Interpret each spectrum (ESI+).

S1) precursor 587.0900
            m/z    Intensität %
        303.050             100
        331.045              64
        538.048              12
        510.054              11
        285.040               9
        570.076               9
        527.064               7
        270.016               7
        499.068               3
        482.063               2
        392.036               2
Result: Unassigned. RT 15.4 min.

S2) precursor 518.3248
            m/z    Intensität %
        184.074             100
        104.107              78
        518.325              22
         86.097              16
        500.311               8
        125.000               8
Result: Fragments: 184.074 C5H15NO4P+, 104.107 C5H14NO+, 86.097 C5H12N+. lysophosphatidylcholine; LPC 18:3; C26H48NO7P; [M+H]+. The chain is known only by its carbons and double bonds. RT 15.5 min.

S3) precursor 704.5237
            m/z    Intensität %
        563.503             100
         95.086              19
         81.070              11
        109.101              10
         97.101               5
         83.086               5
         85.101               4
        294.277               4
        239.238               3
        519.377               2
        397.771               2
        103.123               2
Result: Fragment formulas: 563.503 C36H67O4+, 95.086 C7H11+, 81.070 C6H9+. Lipid: PE 33:1 (C38H74NO8P, [M+H]+). RT 15.5 min.

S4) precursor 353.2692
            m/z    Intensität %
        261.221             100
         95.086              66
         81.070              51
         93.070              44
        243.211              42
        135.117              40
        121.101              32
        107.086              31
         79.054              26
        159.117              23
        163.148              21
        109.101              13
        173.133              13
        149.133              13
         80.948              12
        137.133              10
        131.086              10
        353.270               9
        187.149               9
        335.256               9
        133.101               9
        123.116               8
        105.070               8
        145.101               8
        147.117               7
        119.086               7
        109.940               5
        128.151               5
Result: Main product ions: 261.221 C18H29O+, 243.211 C18H27+, 135.117 C10H15+, 95.086 C7H11+, 93.070 C7H9+, 81.070 C6H9+. [M+H]+ of MG 18:3, C21H36O4. Confidence 0.91. RT 15.5 min.

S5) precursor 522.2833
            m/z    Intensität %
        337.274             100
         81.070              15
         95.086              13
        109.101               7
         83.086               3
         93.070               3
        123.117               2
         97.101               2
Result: Fragments: 337.274 C21H37O3+, 81.070 C6H9+. The ion is C24H45NO9P+. Likely class: Glycerophospholipids. Confidence 1.00. RT 15.5 min.

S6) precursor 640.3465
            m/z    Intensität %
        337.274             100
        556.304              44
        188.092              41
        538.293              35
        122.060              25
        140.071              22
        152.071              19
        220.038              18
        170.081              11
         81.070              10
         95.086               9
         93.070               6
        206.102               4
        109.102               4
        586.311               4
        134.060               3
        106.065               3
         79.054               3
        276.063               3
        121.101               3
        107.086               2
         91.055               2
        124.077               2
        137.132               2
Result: Main product ions: 556.304 C28H47NO8P+, 538.293 C28H45NO7P+, 337.274 C21H37O3+, 188.092 C8H14NO4+. C29H55NO12P+; most likely C29H54NO12P as [M+H]+. No structure assigned. Confidence 0.93. RT 15.5 min.
Chance of each structure for C29H54NO12P [M+H]+: CCCCCC=CCC=CCCCCCCCC(=O)OCC(O)COP(=O)(O)OCCNCC1(O)OCC(O)C(O)C1O (0.39) | CCCCCC=CCC=CCCCCCCCC(=O)OC(CO)COP(=O)(O)OCCNCC1(O)OCC(O)C(O)C1O (0.27) | Hexosyl LPE 18:2, CCCCCC=CCC=CCCCCCCCC(=O)OC(CO)COP(=O)(O)OCCNC1OC(CO)C(O)C(O)C1O (0.06) | other (0.28)

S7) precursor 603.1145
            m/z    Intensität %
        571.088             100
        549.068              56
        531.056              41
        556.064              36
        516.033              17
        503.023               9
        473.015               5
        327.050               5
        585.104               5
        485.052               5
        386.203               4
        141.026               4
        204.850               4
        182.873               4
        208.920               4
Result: Formula only (level 4): C31H22O13, [M+H]+. RT 15.5 min.

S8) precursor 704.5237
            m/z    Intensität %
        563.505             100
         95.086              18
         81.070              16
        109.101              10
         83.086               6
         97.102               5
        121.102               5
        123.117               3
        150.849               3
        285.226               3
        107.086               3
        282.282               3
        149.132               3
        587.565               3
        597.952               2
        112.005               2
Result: Fragments are those of a phosphatidylethanolamine. Mass fits PE 33:1, C38H74NO8P, as [M+H]+. Sum composition; the individual chains are not resolved. RT 15.6 min.

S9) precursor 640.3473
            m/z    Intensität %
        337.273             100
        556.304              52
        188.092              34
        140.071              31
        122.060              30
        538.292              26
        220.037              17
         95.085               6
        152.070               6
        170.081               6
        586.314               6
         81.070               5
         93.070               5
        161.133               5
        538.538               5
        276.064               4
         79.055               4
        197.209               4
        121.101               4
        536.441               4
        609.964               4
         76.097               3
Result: Fragment formulas: 556.304 C28H47NO8P+, 337.273 C21H37O3+. C29H55NO12P+; most likely C29H54NO12P as [M+H]+. No structure assigned. Confidence 0.90. RT 15.6 min.
Chance of each structure for C29H54NO12P [M+H]+: CCCCCC=CCC=CCCCCCCCC(=O)OCC(O)COP(=O)(O)OCCNCC1(O)OCC(O)C(O)C1O (0.39) | CCCCCC=CCC=CCCCCCCCC(=O)OC(CO)COP(=O)(O)OCCNCC1(O)OCC(O)C(O)C1O (0.27) | Hexosyl LPE 18:2, CCCCCC=CCC=CCCCCCCCC(=O)OC(CO)COP(=O)(O)OCCNC1OC(CO)C(O)C(O)C1O (0.06) | other (0.28)

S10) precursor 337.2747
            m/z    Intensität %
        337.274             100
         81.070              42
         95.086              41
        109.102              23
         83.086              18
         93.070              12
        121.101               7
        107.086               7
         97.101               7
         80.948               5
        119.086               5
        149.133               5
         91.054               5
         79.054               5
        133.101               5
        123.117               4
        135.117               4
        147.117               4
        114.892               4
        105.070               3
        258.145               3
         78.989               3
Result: Fragments: 109.102 C8H13+, 95.086 C7H11+, 81.070 C6H9+. The ion is C21H37O3+. Possibly formed in the source. Confidence 1.00. RT 15.6 min.

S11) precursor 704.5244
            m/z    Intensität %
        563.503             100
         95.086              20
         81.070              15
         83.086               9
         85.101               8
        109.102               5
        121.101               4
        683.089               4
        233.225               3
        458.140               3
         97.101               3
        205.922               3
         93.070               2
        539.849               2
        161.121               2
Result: Main product ions: 563.503 C36H67O4+, 95.086 C7H11+, 83.086 C6H11+, 81.070 C6H9+. [M+H]+ of PE 33:1, C38H74NO8P (rule-based lipid annotation). RT 15.7 min.

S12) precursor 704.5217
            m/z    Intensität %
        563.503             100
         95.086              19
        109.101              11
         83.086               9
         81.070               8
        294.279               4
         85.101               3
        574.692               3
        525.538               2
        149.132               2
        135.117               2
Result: Main product ions: 563.503 C36H67O4+, 109.101 C8H13+, 95.086 C7H11+, 83.086 C6H11+. Lipid: PE 33:1 (C38H74NO8P, [M+H]+). RT 15.7 min.

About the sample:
Sample origin: Fusarium culmorum
Instrument: Q-Exactive
Preparation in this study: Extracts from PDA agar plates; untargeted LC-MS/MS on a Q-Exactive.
Treatment: monoculture
Medium: PDA agar
Dataset: Fusarium - Serratia Interaction
